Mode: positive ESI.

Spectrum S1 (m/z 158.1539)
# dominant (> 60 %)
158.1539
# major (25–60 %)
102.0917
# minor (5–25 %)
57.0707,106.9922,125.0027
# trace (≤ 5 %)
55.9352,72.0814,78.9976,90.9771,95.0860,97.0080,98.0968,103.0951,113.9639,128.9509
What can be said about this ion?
Composition C9H20NO+; not identified further. It comes off at 247 s.
Peak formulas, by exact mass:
  158.1539 = C9H20NO+ (precursor)
  102.0917 = C5H12NO+ loss of C4H8
  98.0968 = C6H12N+ loss of C3H8O
  95.0860 = C7H11+ loss of C2H9NO
  72.0814 = C4H10N+ loss of C5H10O
  57.0707 = C4H9+ loss of C5H11NO

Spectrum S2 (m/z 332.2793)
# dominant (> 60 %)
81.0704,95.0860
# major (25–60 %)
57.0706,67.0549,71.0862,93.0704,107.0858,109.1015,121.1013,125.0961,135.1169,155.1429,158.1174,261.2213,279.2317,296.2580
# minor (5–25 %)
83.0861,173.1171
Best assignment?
Composition C18H38NO4+; not identified further. It comes off at 249 s.
Peak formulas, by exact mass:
  279.2317 = C18H31O2+ loss of 2 H2O + NH3
  261.2213 = C18H29O+ loss of H9NO3
  173.1171 = C9H17O3+ loss of C9H21NO
  158.1174 = C8H16NO2+ loss of C10H22O2
  155.1429 = C10H19O+ loss of C8H19NO3
  135.1169 = C10H15+ loss of C8H23NO4
  125.0961 = C8H13O+
  121.1013 = C9H13+
  109.1015 = C8H13+
  107.0858 = C8H11+
  95.0860 = C7H11+
  93.0704 = C7H9+
  83.0861 = C6H11+
  81.0704 = C6H9+
  71.0862 = C5H11+
  67.0549 = C5H7+
  57.0706 = C4H9+

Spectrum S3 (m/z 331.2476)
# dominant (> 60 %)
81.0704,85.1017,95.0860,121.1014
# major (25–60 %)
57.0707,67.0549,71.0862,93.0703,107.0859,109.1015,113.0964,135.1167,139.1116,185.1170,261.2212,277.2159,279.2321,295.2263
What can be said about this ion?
C18H35O5+; most likely C18H34O5 as [M+H]+. No structure assigned. It comes off at 248 s.
Peak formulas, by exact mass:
  277.2159 = C18H29O2+ loss of 3 H2O
  185.1170 = C10H17O3+ loss of C8H18O2
  139.1116 = C9H15O+ loss of C9H20O4
  135.1167 = C10H15+ loss of C8H20O5
  121.1014 = C9H13+
  113.0964 = C7H13O+
  109.1015 = C8H13+
  107.0859 = C8H11+
  95.0860 = C7H11+
  93.0703 = C7H9+
  85.1017 = C6H13+
  81.0704 = C6H9+
  71.0862 = C5H11+
  67.0549 = C5H7+
  57.0707 = C4H9+

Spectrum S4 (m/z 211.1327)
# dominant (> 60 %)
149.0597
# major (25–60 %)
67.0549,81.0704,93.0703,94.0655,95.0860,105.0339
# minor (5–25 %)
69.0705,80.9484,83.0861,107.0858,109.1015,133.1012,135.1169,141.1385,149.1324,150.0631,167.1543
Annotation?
Composition C12H19O3+; not identified further. It comes off at 248 s.
Peak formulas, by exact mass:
  149.1324 = C11H17+ loss of CH2O3
  149.0597 = C9H9O2+ loss of C3H10O
  135.1169 = C10H15+ loss of C2H4O3
  133.1012 = C10H13+ loss of C2H6O3
  109.1015 = C8H13+ loss of C4H6O3
  107.0858 = C8H11+ loss of C4H8O3
  105.0339 = C7H5O+ loss of C5H14O2
  95.0860 = C7H11+ loss of C5H8O3
  93.0703 = C7H9+ loss of C5H10O3
  83.0861 = C6H11+ loss of C6H8O3
  81.0704 = C6H9+ loss of C6H10O3
  69.0705 = C5H9+ loss of C7H10O3
  67.0549 = C5H7+ loss of C7H12O3

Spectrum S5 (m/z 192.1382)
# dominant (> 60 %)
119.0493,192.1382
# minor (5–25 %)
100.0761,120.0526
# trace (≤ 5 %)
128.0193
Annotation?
Composition C12H18NO+; not identified further. Likely class: Benzene and substituted derivatives. It comes off at 240 s.
Peak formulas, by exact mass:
  192.1382 = C12H18NO+ (precursor)
  119.0493 = C8H7O+ loss of C4H11N
  100.0761 = C5H10NO+ loss of C7H8

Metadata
Species: Homo sapiens
Acquired on: Q Exactive
Study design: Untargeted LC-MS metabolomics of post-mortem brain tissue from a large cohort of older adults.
Material: brain tissue
Dataset: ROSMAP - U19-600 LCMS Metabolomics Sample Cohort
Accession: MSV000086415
